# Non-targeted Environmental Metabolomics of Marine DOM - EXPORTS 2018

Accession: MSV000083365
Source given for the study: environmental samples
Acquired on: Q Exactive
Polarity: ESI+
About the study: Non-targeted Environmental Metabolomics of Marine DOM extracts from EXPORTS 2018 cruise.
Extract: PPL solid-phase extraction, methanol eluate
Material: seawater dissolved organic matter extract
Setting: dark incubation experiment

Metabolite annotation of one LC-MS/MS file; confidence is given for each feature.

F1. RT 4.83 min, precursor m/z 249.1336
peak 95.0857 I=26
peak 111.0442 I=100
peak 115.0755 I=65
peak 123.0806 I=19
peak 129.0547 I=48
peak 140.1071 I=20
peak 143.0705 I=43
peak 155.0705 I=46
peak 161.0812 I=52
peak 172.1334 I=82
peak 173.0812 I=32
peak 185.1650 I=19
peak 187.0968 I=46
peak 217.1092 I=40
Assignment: C11H21O6+; most likely C11H20O6 as [M+H]+. No structure assigned. Confidence 0.99.
Peaks: m/z 187.0968 C9H15O4+ | m/z 173.0812 C8H13O4+ | m/z 161.0812 C7H13O4+ | m/z 155.0705 C8H11O3+ | m/z 143.0705 C7H11O3+ | m/z 129.0547 C6H9O3+ | m/z 123.0806 C8H11O+ | m/z 115.0755 C6H11O2+ | m/z 111.0442 C6H7O2+ | m/z 95.0857 C7H11+

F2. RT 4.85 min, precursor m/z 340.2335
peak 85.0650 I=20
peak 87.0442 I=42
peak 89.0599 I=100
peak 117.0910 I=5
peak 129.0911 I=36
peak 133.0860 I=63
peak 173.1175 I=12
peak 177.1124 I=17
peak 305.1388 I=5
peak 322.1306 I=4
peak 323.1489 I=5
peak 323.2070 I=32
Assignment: C15H34NO7+; most likely C15H30O7 as [M+NH4]+. No structure assigned. Confidence 0.99.
Ranked candidates for C15H30O7 [M+NH4]+: 0.43 C=CCOCCOCCOCCOCCOCCOCCO | 0.04 C=C(C)OCCOCCOCCOCCOCCOCCO | 0.53 not listed
Peaks: m/z 323.2070 C15H31O7+ | m/z 177.1124 C8H17O4+ | m/z 173.1175 C9H17O3+ | m/z 133.0860 C6H13O3+ | m/z 129.0911 C7H13O2+ | m/z 117.0910 C6H13O2+ | m/z 89.0599 C4H9O2+ | m/z 87.0442 C4H7O2+ | m/z 85.0650 C5H9O+

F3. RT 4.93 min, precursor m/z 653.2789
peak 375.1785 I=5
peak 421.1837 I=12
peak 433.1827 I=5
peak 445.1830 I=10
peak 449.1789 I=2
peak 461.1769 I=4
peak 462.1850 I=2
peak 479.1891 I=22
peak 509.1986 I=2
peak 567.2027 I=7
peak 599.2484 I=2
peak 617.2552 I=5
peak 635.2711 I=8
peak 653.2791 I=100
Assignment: Formula only (level 4): C34H41FN4O6S, [M+H]+.
Peaks: m/z 653.2791 C34H42FN4O6S+ precursor | m/z 635.2711 C34H40FN4O5S+ | m/z 617.2552 C34H39N3O6S+• | m/z 599.2484 C34H36FN4O3S+ | m/z 509.1986 C29H33O6S+ | m/z 461.1769 C28H26FO5+ | m/z 445.1830 C28H29O3S+ | m/z 433.1827 C27H29O3S+

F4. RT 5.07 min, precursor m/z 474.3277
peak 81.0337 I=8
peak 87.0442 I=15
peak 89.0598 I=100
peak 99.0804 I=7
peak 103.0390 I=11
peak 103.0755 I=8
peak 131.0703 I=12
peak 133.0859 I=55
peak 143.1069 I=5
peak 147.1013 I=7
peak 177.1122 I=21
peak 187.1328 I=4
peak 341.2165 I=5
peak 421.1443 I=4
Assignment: C21H48NO10+; most likely C21H44O10 as [M+NH4]+. No structure assigned. Likely class: Organooxygen compounds. Confidence 0.96.
Peaks: m/z 341.2165 C15H33O8+ | m/z 187.1328 C10H19O3+ | m/z 177.1122 C8H17O4+ | m/z 147.1013 C7H15O3+ | m/z 143.1069 C8H15O2+ | m/z 133.0859 C6H13O3+ | m/z 131.0703 C6H11O3+ | m/z 103.0755 C5H11O2+ | m/z 103.0390 C4H7O3+ | m/z 99.0804 C6H11O+ | m/z 89.0598 C4H9O2+ | m/z 87.0442 C4H7O2+ | m/z 81.0337 C5H5O+

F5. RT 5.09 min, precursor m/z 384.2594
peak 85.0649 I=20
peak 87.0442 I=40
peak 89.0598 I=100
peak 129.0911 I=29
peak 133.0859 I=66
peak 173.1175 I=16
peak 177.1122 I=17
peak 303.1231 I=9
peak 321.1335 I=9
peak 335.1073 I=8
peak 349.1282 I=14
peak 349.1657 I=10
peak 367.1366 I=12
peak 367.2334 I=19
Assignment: C17H38NO8+; most likely C17H34O8 as [M+NH4]+. No structure assigned. Likely class: Organooxygen compounds. Confidence 1.00.
Ranked candidates for C17H34O8 [M+NH4]+: 0.45 C=CCOCCOCCOCCOCCOCCOCCOCCO | 0.03 C=C(C)OCCOCCOCCOCCOCCOCCOCCO | 0.52 not listed
Peaks: m/z 367.2334 C17H35O8+ | m/z 177.1122 C8H17O4+ | m/z 173.1175 C9H17O3+ | m/z 133.0859 C6H13O3+ | m/z 129.0911 C7H13O2+ | m/z 89.0598 C4H9O2+ | m/z 87.0442 C4H7O2+ | m/z 85.0649 C5H9O+
